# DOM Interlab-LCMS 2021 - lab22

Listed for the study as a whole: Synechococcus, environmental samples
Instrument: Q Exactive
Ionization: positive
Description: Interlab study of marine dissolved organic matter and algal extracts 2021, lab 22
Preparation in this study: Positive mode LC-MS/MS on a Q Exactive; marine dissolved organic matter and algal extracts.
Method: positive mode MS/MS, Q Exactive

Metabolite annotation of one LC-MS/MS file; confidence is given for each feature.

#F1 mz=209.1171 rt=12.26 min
Strong, over 50%: 209.1173 [C12H17O3+ precursor]. Medium, 10 to 50%: 57.0702 [C4H9+ (loss of C8H8O3)]; 69.0699 [C5H9+ (loss of C7H8O3)]; 83.0491 [C5H7O+ (loss of C7H10O2)]; 85.0284 [C4H5O2+ (loss of C8H12O)]; 93.0698 [C7H9+ (loss of C5H8O3)]; 95.0855 [C7H11+ (loss of C5H6O3)]; 97.0648 [C6H9O+ (loss of C6H8O2)]; 107.0855 [C8H11+ (loss of C4H6O3)]; 109.1012 [C8H13+ (loss of C4H4O3)]; 111.0441 [C6H7O2+ (loss of C6H10O)]; 121.1012 [C9H13+ (loss of C3H4O3)]; 125.0597 [C7H9O2+ (loss of C5H8O)]; 135.1169 [C10H15+ (loss of C2H2O3)]; 149.0960 [C10H13O+ (loss of C2H4O2)]; 153.0544 [C8H9O3+ (loss of C4H8)]; 181.1223 [C11H17O2+ (loss of CO)]; 191.1063 [C12H15O2+ (loss of H2O)]. Weak, up to 10%: 81.0698 [C6H9+ (loss of C6H8O3)]; 83.0855 [C6H11+ (loss of C6H6O3)]; 99.0440 [C5H7O2+ (loss of C7H10O)]; 107.0490 [C7H7O+ (loss of C5H10O2)]; 111.0805 [C7H11O+ (loss of C5H6O2)]; 111.1169 [C8H15+ (loss of C4H2O3)]; 123.1169 [C9H15+ (loss of C3H2O3)]; 135.0439 [C8H7O2+ (loss of C4H10O)]; 135.0805 [C9H11O+ (loss of C3H6O2)]; 139.0753 [C8H11O2+ (loss of C4H6O)]; 145.1013 [C11H13+ (loss of CH2O2 + H2O)]; 149.1324; 150.0269; 163.1118 [C11H15O+ (loss of CH2O2)]; 163.1479; 173.1323; 191.1431; 194.1096.
What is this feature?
Composition C12H17O3+; not identified further.

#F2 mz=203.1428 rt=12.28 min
Strong, over 50%: 170.1090 [C13H14+•]; 185.1326 [C14H17+ (loss of H2O)]; 203.1432 [C14H19O+ precursor]. Medium, 10 to 50%: 157.1013 [C12H13+ (loss of C2H6O)]. Weak, up to 10%: 83.0491 [C5H7O+ (loss of C9H12)]; 133.1013; 143.0856; 155.0855; 159.1170 [C12H15+ (loss of C2H4O)]; 161.0960 [C11H13O+ (loss of C3H6)]; 161.1326 [C12H17+ (loss of C2H2O)]; 173.1326 [C13H17+ (loss of CH2O)].
Which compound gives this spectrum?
Composition C14H19O+; not identified further.

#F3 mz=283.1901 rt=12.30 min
Strong, over 50%: 95.0855 [C7H11+ (loss of C9H16O4)]; 109.1012 [C8H13+ (loss of C8H14O4)]; 123.1167 [C9H15+ (loss of C7H12O4)]; 165.1637 [C12H21+ (loss of C4H6O4)]; 283.1901 [C16H27O4+ precursor]. Medium, 10 to 50%: 57.0702 [C4H9+]; 67.0543 [C5H7+]; 69.0699 [C5H9+]; 71.0855 [C5H11+]; 81.0698 [C6H9+]; 83.0855 [C6H11+]; 85.1011 [C6H13+ (loss of C10H14O4)]; 93.0699 [C7H9+ (loss of C9H18O4)]; 97.1012 [C7H13+ (loss of C9H14O4)]; 107.0855 [C8H11+ (loss of C8H16O4)]; 121.0647 [C8H9O+ (loss of C8H18O3)]; 121.1011 [C9H13+ (loss of C7H14O4)]; 123.0804 [C8H11O+ (loss of C8H16O3)]; 135.0803 [C9H11O+ (loss of C7H16O3)]; 135.1167 [C10H15+ (loss of C6H12O4)]; 139.0754 [C8H11O2+ (loss of C8H16O2)]; 149.0962 [C10H13O+ (loss of C6H14O3)]; 151.1482 [C11H19+ (loss of C5H8O4)]; 153.0910 [C9H13O2+ (loss of C7H14O2)]; 157.0496 [C7H9O4+ (loss of C9H18)]; 163.1481 [C12H19+ (loss of C4H8O4)]; 177.0906; 181.0861 [C10H13O3+ (loss of C6H14O)]; 181.1587 [C12H21O+ (loss of C4H6O3)]; 187.1480 [C14H19+ (loss of C2H8O4)]; 191.1429 [C13H19O+ (loss of C3H8O3)]; 205.1586 [C14H21O+ (loss of C2H6O3)]; 209.1536 [C13H21O2+ (loss of C3H6O2)]; 233.1535 [C15H21O2+ (loss of CH6O2)]; 251.1640 [C15H23O3+ (loss of CH4O)]; 265.1800 [C16H25O3+ (loss of H2O)].
Annotation?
Likely formula C16H26O4 ([M+H]+, ion C16H27O4+).

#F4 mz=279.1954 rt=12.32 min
Strong, over 50%: 279.1954 [C17H27O3+ precursor]. Medium, 10 to 50%: 219.1743 [C15H23O+ (loss of C2H4O2)]; 247.1691 [C16H23O2+ (loss of CH4O)]. Weak, up to 10%: 57.0702 [C4H9+]; 67.0543 [C5H7+]; 69.0699 [C5H9+]; 81.0699 [C6H9+ (loss of C11H18O3)]; 83.0854 [C6H11+ (loss of C11H16O3)]; 93.0699 [C7H9+ (loss of C10H18O3)]; 95.0854 [C7H11+ (loss of C10H16O3)]; 107.0855 [C8H11+ (loss of C9H16O3)]; 109.1012 [C8H13+ (loss of C9H14O3)]; 121.1011 [C9H13+ (loss of C8H14O3)]; 123.1168 [C9H15+ (loss of C8H12O3)]; 135.1168 [C10H15+ (loss of C7H12O3)]; 137.0962 [C9H13O+ (loss of C8H14O2)]; 145.1011 [C11H13+ (loss of C6H14O3)]; 149.0234; 149.0958 [C10H13O+ (loss of C7H14O2)]; 149.1326 [C11H17+ (loss of C6H10O3)]; 159.1167 [C12H15+ (loss of C5H12O3)]; 163.1115 [C11H15O+ (loss of C6H12O2)]; 167.0855; 173.0961; 173.1325 [C13H17+ (loss of C4H10O3)]; 177.1275 [C12H17O+ (loss of C5H10O2)]; 191.1069 [C12H15O2+ (loss of C5H12O)]; 195.0806; 201.1636 [C15H21+ (loss of C2H6O3)]; 205.1590 [C14H21O+ (loss of C3H6O2)]; 223.0755; 223.1327 [C13H19O3+ (loss of C4H8)]; 229.1587 [C16H21O+ (loss of CH6O2)]; 251.0704; 261.1856 [C17H25O2+ (loss of H2O)]; 264.1719 [C16H24O3+•].
What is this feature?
Composition C17H27O3+; not identified further.

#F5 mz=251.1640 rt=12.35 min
Strong, over 50%: 181.1587 [C12H21O+ (loss of C3H2O2)]; 251.1637 [C15H23O3+ precursor]. Medium, 10 to 50%: 81.0699 [C6H9+ (loss of C9H14O3)]; 93.0699 [C7H9+ (loss of C8H14O3)]; 95.0854 [C7H11+ (loss of C8H12O3)]; 97.0648 [C6H9O+ (loss of C9H14O2)]; 107.0855 [C8H11+ (loss of C7H12O3)]; 109.1012 [C8H13+ (loss of C7H10O3)]; 113.0596 [C6H9O2+ (loss of C9H14O)]; 119.0856 [C9H11+ (loss of C6H12O3)]; 121.1012 [C9H13+ (loss of C6H10O3)]; 125.0596 [C7H9O2+ (loss of C8H14O)]; 135.0802 [C9H11O+ (loss of C6H12O2)]; 135.1171 [C10H15+ (loss of C5H8O3)]; 149.0959 [C10H13O+ (loss of C5H10O2)]; 163.1483 [C12H19+ (loss of C3H4O3)]; 205.1590 [C14H21O+ (loss of CH2O2)]; 233.1534 [C15H21O2+ (loss of H2O)]. Weak, up to 10%: 69.0701 [C5H9+ (loss of C10H14O3)]; 79.0542 [C6H7+ (loss of C9H16O3)]; 83.0491 [C5H7O+ (loss of C10H16O2)]; 97.1013 [C7H13+ (loss of C8H10O3)]; 105.0700 [C8H9+ (loss of C7H14O3)]; 123.0805 [C8H11O+ (loss of C7H12O2)]; 123.1168 [C9H15+ (loss of C6H8O3)]; 131.0856 [C10H11+ (loss of C5H12O3)]; 137.0963 [C9H13O+ (loss of C6H10O2)]; 139.0755 [C8H11O2+ (loss of C7H12O)]; 145.1012 [C11H13+ (loss of C4H10O3)]; 159.1172 [C12H15+ (loss of C3H8O3)]; 177.1276 [C12H17O+ (loss of C3H6O2)]; 177.1637 [C13H21+ (loss of C2H2O3)]; 191.1071 [C12H15O2+ (loss of C3H8O)]; 197.1332 [C15H17+ (loss of 3 H2O)]; 215.1432 [C15H19O+ (loss of 2 H2O)]; 223.1690 [C14H23O2+ (loss of CO)].
Which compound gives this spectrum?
Composition C15H23O3+; not identified further. May be an in-source fragment of F3.

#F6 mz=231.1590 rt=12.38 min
Strong, over 50%: 135.1169 [C10H15+ (loss of C2H8O4)]; 153.1274 [C10H17O+ (loss of C2H6O3)]. Medium, 10 to 50%: 69.0700 [C5H9+ (loss of C7H14O4)]; 81.0699 [C6H9+ (loss of C6H14O4)]; 83.0855 [C6H11+ (loss of C6H12O4)]; 93.0699 [C7H9+ (loss of C5H14O4)]; 95.0855 [C7H11+ (loss of C5H12O4)]; 97.0648 [C6H9O+ (loss of C6H14O3)]; 107.0855 [C8H11+ (loss of C4H12O4)]; 111.1168 [C8H15+ (loss of C4H8O4)]; 145.1012 [C11H13+ (loss of CH10O4)]; 163.1118 [C11H15O+ (loss of CH8O3)]; 231.1591 [C12H23O4+ precursor]. Weak, up to 10%: 55.0546; 67.0544 [C5H7+ (loss of C7H16O4)]; 71.0492; 79.0543 [C6H7+ (loss of C6H16O4)]; 83.0491 [C5H7O+ (loss of C7H16O3)]; 85.0648 [C5H9O+ (loss of C7H14O3)]; 109.1012 [C8H13+ (loss of C4H10O4)]; 111.0805 [C7H11O+ (loss of C5H12O3)]; 119.0855; 121.1012 [C9H13+ (loss of C3H10O4)]; 181.1223 [C11H17O2+ (loss of CH6O2)]; 185.1537 [C11H21O2+ (loss of CH2O2)]; 199.1329; 217.1434 [C11H21O4+ (loss of CH2)].
Identity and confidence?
Composition C12H23O4+; not identified further.

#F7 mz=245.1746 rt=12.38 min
Strong, over 50%: 135.1168 [C10H15+ (loss of C3H10O4)]; 153.1273 [C10H17O+ (loss of C3H8O3)]; 231.1590 [C12H23O4+ (loss of CH2)]. Medium, 10 to 50%: 69.0699 [C5H9+ (loss of C8H16O4)]; 79.0542 [C6H7+ (loss of C7H18O4)]; 81.0699 [C6H9+ (loss of C7H16O4)]; 93.0698 [C7H9+ (loss of C6H16O4)]; 95.0855 [C7H11+ (loss of C6H14O4)]; 97.0648 [C6H9O+ (loss of C7H16O3)]; 107.0855 [C8H11+ (loss of C5H14O4)]; 121.1011 [C9H13+ (loss of C4H12O4)]; 163.1117 [C11H15O+ (loss of C2H10O3)]; 185.1536 [C11H21O2+ (loss of C2H4O2)]. Weak, up to 10%: 55.0545 [C4H7+ (loss of C9H18O4)]; 57.0338 [C3H5O+ (loss of C10H20O3)]; 67.0543 [C5H7+ (loss of C8H18O4)]; 71.0492 [C4H7O+ (loss of C9H18O3)]; 83.0490 [C5H7O+ (loss of C8H18O3)]; 83.0854 [C6H11+ (loss of C7H14O4)]; 85.0648 [C5H9O+ (loss of C8H16O3)]; 109.1013 [C8H13+ (loss of C5H12O4)]; 111.0804 [C7H11O+ (loss of C6H14O3)]; 111.1168 [C8H15+ (loss of C5H10O4)]; 145.1012 [C11H13+ (loss of C2H12O4)]; 171.1168; 181.1220 [C11H17O2+ (loss of C2H8O2)]; 185.1325; 199.1330.
What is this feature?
Likely formula C13H24O4 ([M+H]+, ion C13H25O4+). Likely class: Fatty Acyls.
Ranked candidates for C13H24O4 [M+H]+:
- Dimethyl undecanedioate, COC(=O)CCCCCCCCCC(=O)OC (14%)
- 12-methoxy-12-oxododecanoic acid, COC(=O)CCCCCCCCCCC(=O)O (4%)
- none of these (82%)

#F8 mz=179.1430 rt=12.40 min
Strong, over 50%: 179.1430 [C12H19O+ precursor]. Medium, 10 to 50%: 81.0698 [C6H9+ (loss of C6H10O)]; 93.0698 [C7H9+ (loss of C5H10O)]; 95.0855 [C7H11+ (loss of C5H8O)]; 109.1012 [C8H13+ (loss of C4H6O)]; 119.0856 [C9H11+ (loss of C3H8O)]; 121.1012 [C9H13+ (loss of C3H6O)]; 123.0802 [C8H11O+ (loss of C4H8)]; 133.1012 [C10H13+ (loss of C2H6O)]; 137.0963 [C9H13O+ (loss of C3H6)]; 161.0964; 161.1325 [C12H17+ (loss of H2O)]. Weak, up to 10%: 67.0543 [C5H7+ (loss of C7H12O)]; 69.0704 [C5H9+ (loss of C7H10O)]; 79.0543 [C6H7+ (loss of C6H12O)]; 105.0699 [C8H9+ (loss of C4H10O)]; 109.0649 [C7H9O+ (loss of C5H10)]; 123.1171 [C9H15+ (loss of C3H4O)]; 127.9382; 135.1171 [C10H15+ (loss of C2H4O)]; 137.1332 [C10H17+ (loss of C2H2O)]; 151.1120 [C10H15O+ (loss of C2H4)]; 156.9372.
What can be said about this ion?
Composition C12H19O+; not identified further.

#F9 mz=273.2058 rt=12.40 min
Strong, over 50%: 95.0855 [C7H11+ (loss of C8H18O4)]; 121.1012 [C9H13+ (loss of C6H16O4)]; 177.1638 [C13H21+ (loss of C2H8O4)]; 195.1743 [C13H23O+ (loss of C2H6O3)]; 273.2060 [C15H29O4+ precursor]. Medium, 10 to 50%: 55.0546 [C4H7+]; 67.0543 [C5H7+]; 69.0699 [C5H9+]; 79.0543 [C6H7+ (loss of C9H22O4)]; 81.0699 [C6H9+ (loss of C9H20O4)]; 83.0855 [C6H11+ (loss of C9H18O4)]; 93.0699 [C7H9+ (loss of C8H20O4)]; 97.0648 [C6H9O+ (loss of C9H20O3)]; 97.1012 [C7H13+ (loss of C8H16O4)]; 107.0855 [C8H11+ (loss of C7H18O4)]; 109.1012 [C8H13+ (loss of C7H16O4)]; 111.0804 [C7H11O+ (loss of C8H18O3)]; 111.1168 [C8H15+ (loss of C7H14O4)]; 125.0961 [C8H13O+ (loss of C7H16O3)]; 131.0855 [C10H11+ (loss of C5H18O4)]; 135.1169 [C10H15+ (loss of C5H14O4)]; 139.1117 [C9H15O+ (loss of C6H14O3)]; 187.1481 [C14H19+ (loss of CH10O4)]; 227.2007 [C14H27O2+ (loss of CH2O2)]. Weak, up to 10%: 57.0702 [C4H9+]; 71.0856 [C5H11+]; 83.0491 [C5H7O+ (loss of C10H22O3)]; 99.0805 [C6H11O+ (loss of C9H18O3)]; 119.0857 [C9H11+ (loss of C6H18O4)]; 123.0803 [C8H11O+ (loss of C7H18O3)]; 123.1168 [C9H15+ (loss of C6H14O4)]; 145.1012 [C11H13+ (loss of C4H16O4)]; 149.1327 [C11H17+ (loss of C4H12O4)]; 205.1588 [C14H21O+ (loss of CH8O3)]; 223.1691 [C14H23O2+ (loss of CH6O2)]; 259.1906 [C14H27O4+ (loss of CH2)].
Best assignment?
Likely formula C15H28O4 ([M+H]+, ion C15H29O4+). Likely class: Fatty Acyls.
Ranked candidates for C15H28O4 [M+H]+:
- 14-methoxy-14-oxotetradecanoic acid, COC(=O)CCCCCCCCCCCCC(=O)O (43%)
- Pentadecanedioic acid, O=C(O)CCCCCCCCCCCCCC(=O)O (6%)
- none of these (51%)

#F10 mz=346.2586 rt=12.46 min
Strong, over 50%: 201.1640 [C15H21+ (loss of C3H15NO5)]; 219.1743 [C15H23O+ (loss of C3H13NO4)]; 251.2006 [C16H27O2+ (loss of C2H9NO3)]. Medium, 10 to 50%: 67.0545 [C5H7+]; 81.0700 [C6H9+]; 83.0857 [C6H11+]; 95.0856 [C7H11+]; 97.1014 [C7H13+]; 109.1012 [C8H13+]; 121.1012 [C9H13+]; 123.1171 [C9H15+]; 135.1167 [C10H15+]; 137.0961 [C9H13O+]; 139.0754 [C8H11O2+]; 153.0911 [C9H13O2+ (loss of C9H23NO3)]; 203.1797 [C15H23+ (loss of C3H13NO5)]; 221.1904 [C15H25O+ (loss of C3H11NO4)]; 247.1693 [C16H23O2+ (loss of C2H13NO3)]; 265.1800 [C16H25O3+ (loss of C2H11NO2)]; 297.2064 [C17H29O4+ (loss of CH7NO)]. Weak, up to 10%: 99.0806; 107.0856 [C8H11+]; 115.0755; 119.0858 [C9H11+]; 125.0965 [C8H13O+]; 131.0858; 133.1014 [C10H13+]; 137.1329; 145.1017 [C11H13+]; 155.1068 [C9H15O2+ (loss of C9H21NO3)]; 173.1332; 177.1642 [C13H21+ (loss of C5H15NO5)]; 203.1280; 237.1853 [C15H25O2+ (loss of C3H11NO3)]; 279.1958; 283.1912 [C16H27O4+ (loss of C2H9NO)].
What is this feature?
Composition C18H36NO5+; not identified further.

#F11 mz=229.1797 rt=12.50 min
Strong, over 50%: 83.0856 [C6H11+ (loss of C7H14O3)]; 95.0856 [C7H11+ (loss of C6H14O3)]; 109.1013 [C8H13+ (loss of C5H12O3)]; 229.1801 [C13H25O3+ precursor]. Medium, 10 to 50%: 67.0544 [C5H7+ (loss of C8H18O3)]; 69.0701 [C5H9+ (loss of C8H16O3)]; 71.0493 [C4H7O+ (loss of C9H18O2)]; 81.0700 [C6H9+ (loss of C7H16O3)]; 93.0699 [C7H9+ (loss of C6H16O3)]; 97.1013 [C7H13+ (loss of C6H12O3)]; 123.1169 [C9H15+ (loss of C4H10O3)]; 135.1169 [C10H15+ (loss of C3H10O3)]; 165.1639 [C12H21+ (loss of CH2O2 + H2O)]; 175.1483 [C13H19+ (loss of 3 H2O)]. Weak, up to 10%: 55.0546 [C4H7+ (loss of C9H18O3)]; 57.0702 [C4H9+ (loss of C9H16O3)]; 79.0544 [C6H7+ (loss of C7H18O3)]; 85.0651 [C5H9O+ (loss of C8H16O2)]; 87.0805 [C5H11O+ (loss of C8H14O2)]; 97.0649 [C6H9O+ (loss of C7H16O2)]; 99.0806 [C6H11O+ (loss of C7H14O2)]; 101.0963 [C6H13O+ (loss of C7H12O2)]; 105.0700 [C8H9+ (loss of C5H16O3)]; 107.0857 [C8H11+ (loss of C5H14O3)]; 111.0806 [C7H11O+ (loss of C6H14O2)]; 119.0857; 133.1014 [C10H13+ (loss of C3H12O3)]; 147.1169 [C11H15+ (loss of C2H10O3)]; 183.1743 [C12H23O+ (loss of CH2O2)]; 211.1695.
Best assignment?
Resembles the [M+H-H2O]+ spectrum of Dodecanedioic acid (O=C(O)CCCCCCCCCCC(=O)O, m/z 213.1485); the precursor differs by +CH4. Ion formula C13H25O3+. Treat the relationship as a lead only.

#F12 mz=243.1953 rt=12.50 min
Strong, over 50%: 83.0855 [C6H11+ (loss of C8H16O3)]; 95.0855 [C7H11+ (loss of C7H16O3)]; 109.1012 [C8H13+ (loss of C6H14O3)]; 229.1800 [C13H25O3+ (loss of CH2)]. Medium, 10 to 50%: 67.0544 [C5H7+ (loss of C9H20O3)]; 69.0699 [C5H9+ (loss of C9H18O3)]; 81.0699 [C6H9+ (loss of C8H18O3)]; 97.1013 [C7H13+ (loss of C7H14O3)]; 123.1169 [C9H15+ (loss of C5H12O3)]; 135.1167; 165.1640 [C12H21+ (loss of C2H6O3)]; 175.1481 [C13H19+ (loss of CH8O3)]; 201.2045; 202.2076. Weak, up to 10%: 55.0546 [C4H7+ (loss of C10H20O3)]; 57.0702 [C4H9+ (loss of C10H18O3)]; 71.0492 [C4H7O+ (loss of C10H20O2)]; 85.0648 [C5H9O+ (loss of C9H18O2)]; 93.0701 [C7H9+ (loss of C7H18O3)]; 111.0806 [C7H11O+ (loss of C7H16O2)]; 119.0857; 133.1014 [C10H13+ (loss of C4H14O3)]; 183.1747 [C12H23O+ (loss of C2H4O2)]; 193.1590.
Which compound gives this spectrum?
Likely formula C14H26O3 ([M+H]+, ion C14H27O3+).
Ranked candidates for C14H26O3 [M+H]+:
- methyl 11-oxotridecanoate, CCC(=O)CCCCCCCCCC(=O)OC (13%)
- none of these (87%)

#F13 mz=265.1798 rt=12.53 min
Strong, over 50%: 265.1797 [C16H25O3+ precursor]. Medium, 10 to 50%: 57.0702 [C4H9+]; 209.1176 [C12H17O3+ (loss of C4H8)]. Weak, up to 10%: 55.0545 [C4H7+]; 67.0543 [C5H7+ (loss of C11H18O3)]; 69.0700 [C5H9+ (loss of C11H16O3)]; 81.0700 [C6H9+ (loss of C10H16O3)]; 83.0490 [C5H7O+ (loss of C11H18O2)]; 93.0699 [C7H9+ (loss of C9H16O3)]; 95.0856 [C7H11+ (loss of C9H14O3)]; 97.1011 [C7H13+ (loss of C9H12O3)]; 105.0698 [C8H9+ (loss of C8H16O3)]; 107.0857 [C8H11+ (loss of C8H14O3)]; 109.1012 [C8H13+ (loss of C8H12O3)]; 111.1171 [C8H15+ (loss of C8H10O3)]; 119.0855 [C9H11+ (loss of C7H14O3)]; 121.1012 [C9H13+ (loss of C7H12O3)]; 123.1168 [C9H15+ (loss of C7H10O3)]; 125.0597 [C7H9O2+ (loss of C9H16O)]; 128.8552; 133.1007 [C10H13+ (loss of C6H12O3)]; 135.0804 [C9H11O+ (loss of C7H14O2)]; 139.0757 [C8H11O2+ (loss of C8H14O)]; 145.1013 [C11H13+ (loss of C5H12O3)]; 149.0962 [C10H13O+ (loss of C6H12O2)]; 149.1329 [C11H17+ (loss of C5H8O3)]; 153.0547 [C8H9O3+ (loss of C8H16)]; 163.1114 [C11H15O+ (loss of C5H10O2)]; 187.1485 [C14H19+ (loss of C2H6O3)]; 191.1077; 205.1591 [C14H21O+ (loss of C2H4O2)]; 215.1581; 233.1539 [C15H21O2+ (loss of CH4O)]; 247.1703; 247.2056; 250.1576.
Annotation?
Composition C16H25O3+; not identified further.

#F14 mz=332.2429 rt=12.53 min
Strong, over 50%: 269.1747 [C15H25O4+ (loss of C2H9NO)]. Medium, 10 to 50%: 111.0441 [C6H7O2+]; 195.1745 [C13H23O+ (loss of C4H11NO4)]; 223.1692 [C14H23O2+ (loss of C3H11NO3)]; 251.1643 [C15H23O3+ (loss of C2H11NO2)]; 283.1905 [C16H27O4+ (loss of CH7NO)]. Weak, up to 10%: 67.0545; 81.0699; 95.0854 [C7H11+]; 177.1641 [C13H21+ (loss of C4H13NO5)]; 215.1432 [C15H19O+ (loss of C2H15NO4)].
Which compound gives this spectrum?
Composition C17H34NO5+; not identified further.

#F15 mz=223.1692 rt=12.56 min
Strong, over 50%: 223.1693 [C14H23O2+ precursor]. Medium, 10 to 50%: 67.0544 [C5H7+ (loss of C9H16O2)]; 81.0699 [C6H9+ (loss of C8H14O2)]; 83.0492 [C5H7O+ (loss of C9H16O)]; 93.0700 [C7H9+ (loss of C7H14O2)]; 95.0855 [C7H11+ (loss of C7H12O2)]; 107.0857 [C8H11+ (loss of C6H12O2)]; 109.1013 [C8H13+ (loss of C6H10O2)]; 121.1012 [C9H13+ (loss of C5H10O2)]; 149.1325 [C11H17+ (loss of C3H6O2)]; 163.1483 [C12H19+ (loss of C2H4O2)]. Weak, up to 10%: 55.0275; 55.0547 [C4H7+ (loss of C10H16O2)]; 69.0701 [C5H9+ (loss of C9H14O2)]; 79.8882; 85.0701; 91.0542 [C7H7+ (loss of C7H16O2)]; 111.0442 [C6H7O2+ (loss of C8H16)]; 125.0598 [C7H9O2+ (loss of C7H14)]; 133.1012 [C10H13+ (loss of C4H10O2)]; 135.1172 [C10H15+ (loss of C4H8O2)]; 137.1325 [C10H17+ (loss of C4H6O2)]; 149.0963 [C10H13O+ (loss of C4H10O)]; 153.0912 [C9H13O2+ (loss of C5H10)]; 205.1586 [C14H21O+ (loss of H2O)]; 216.8848.
Identity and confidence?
Composition C14H23O2+; not identified further. Possibly an in-source product of F14.

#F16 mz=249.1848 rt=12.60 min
Strong, over 50%: 249.1852 [C16H25O2+ precursor]. Medium, 10 to 50%: 81.0699 [C6H9+ (loss of C10H16O2)]; 93.0700 [C7H9+ (loss of C9H16O2)]; 95.0856 [C7H11+ (loss of C9H14O2)]; 105.0699 [C8H9+ (loss of C8H16O2)]; 107.0855 [C8H11+ (loss of C8H14O2)]; 109.1013 [C8H13+ (loss of C8H12O2)]; 119.0856 [C9H11+ (loss of C7H14O2)]; 121.1014 [C9H13+ (loss of C7H12O2)]; 123.0805 [C8H11O+ (loss of C8H14O)]; 133.1013 [C10H13+ (loss of C6H12O2)]; 135.1169 [C10H15+ (loss of C6H10O2)]; 147.1170 [C11H15+ (loss of C5H10O2)]; 151.1117 [C10H15O+ (loss of C6H10O)]; 165.1279 [C11H17O+ (loss of C5H8O)]; 203.1796 [C15H23+ (loss of CH2O2)]; 221.1901 [C15H25O+ (loss of CO)]; 231.1743 [C16H23O+ (loss of H2O)]. Weak, up to 10%: 57.0703 [C4H9+ (loss of C12H16O2)]; 69.0700 [C5H9+ (loss of C11H16O2)]; 79.0545 [C6H7+ (loss of C10H18O2)]; 83.0855 [C6H11+ (loss of C10H14O2)]; 88.0201; 109.0648 [C7H9O+ (loss of C9H16O)]; 123.1167 [C9H15+ (loss of C7H10O2)]; 137.0963 [C9H13O+ (loss of C7H12O)]; 149.1331 [C11H17+ (loss of C5H8O2)]; 161.1327 [C12H17+ (loss of C4H8O2)]; 175.1483 [C13H19+ (loss of C3H6O2)]; 189.0913; 189.1276 [C13H17O+ (loss of C3H8O)]; 193.1229 [C12H17O2+ (loss of C4H8)]; 213.1640 [C16H21+ (loss of 2 H2O)]; 216.2169; 217.1225; 231.2115.
Identity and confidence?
Composition C16H25O2+; not identified further.

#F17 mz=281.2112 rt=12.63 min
Strong, over 50%: 249.1851 [C16H25O2+ (loss of CH4O)]; 281.2107 [C17H29O3+ precursor]. Medium, 10 to 50%: 69.0700 [C5H9+]; 81.0699 [C6H9+]; 93.0699 [C7H9+ (loss of C10H20O3)]; 95.0854 [C7H11+ (loss of C10H18O3)]; 107.0857 [C8H11+ (loss of C9H18O3)]; 109.1013 [C8H13+ (loss of C9H16O3)]; 119.0857 [C9H11+ (loss of C8H18O3)]; 133.1013 [C10H13+ (loss of C7H16O3)]; 147.1172 [C11H15+ (loss of C6H14O3)]; 221.1900 [C15H25O+ (loss of C2H4O2)]. Weak, up to 10%: 57.0338 [C3H5O+]; 67.0543 [C5H7+]; 83.0489 [C5H7O+ (loss of C12H22O2)]; 83.0855 [C6H11+ (loss of C11H18O3)]; 97.0648 [C6H9O+ (loss of C11H20O2)]; 97.1014; 105.0698 [C8H9+ (loss of C9H20O3)]; 121.1011 [C9H13+ (loss of C8H16O3)]; 123.0804 [C8H11O+ (loss of C9H18O2)]; 123.1172 [C9H15+ (loss of C8H14O3)]; 135.1170 [C10H15+ (loss of C7H14O3)]; 137.0967; 151.1118 [C10H15O+ (loss of C7H14O2)]; 161.8843; 163.1121; 165.1275 [C11H17O+ (loss of C6H12O2)]; 189.1644 [C14H21+ (loss of C3H8O3)]; 193.1230 [C12H17O2+ (loss of C5H12O)]; 203.1788 [C15H23+ (loss of C2H6O3)]; 207.1744 [C14H23O+ (loss of C3H6O2)]; 221.1530 [C14H21O2+ (loss of C3H8O)]; 253.2157; 263.2008 [C17H27O2+ (loss of H2O)]; 267.1955.
What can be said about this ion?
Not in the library, but it fragments like Methyl jasmonate (CCC=CCC1C(=O)CCC1CC(=O)OC) offset by +56.0626 = +C4H8. That gives C17H28O3 ([M+H]+). Treat the relationship as a lead only.

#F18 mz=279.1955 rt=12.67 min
Strong, over 50%: 247.1693 [C16H23O2+ (loss of CH4O)]. Medium, 10 to 50%: 145.1013 [C11H13+ (loss of C6H14O3)]; 159.1169 [C12H15+ (loss of C5H12O3)]; 191.1067 [C12H15O2+ (loss of C5H12O)]; 201.1639 [C15H21+ (loss of C2H6O3)]; 279.1959 [C17H27O3+ precursor]. Weak, up to 10%: 95.0856 [C7H11+ (loss of C10H16O3)]; 109.1013 [C8H13+ (loss of C9H14O3)]; 119.0858 [C9H11+ (loss of C8H16O3)]; 131.0858 [C10H11+ (loss of C7H16O3)]; 163.1120 [C11H15O+ (loss of C6H12O2)]; 205.1227 [C13H17O2+ (loss of C4H10O)]; 219.1741 [C15H23O+ (loss of C2H4O2)].
Annotation?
Composition C17H27O3+; not identified further.
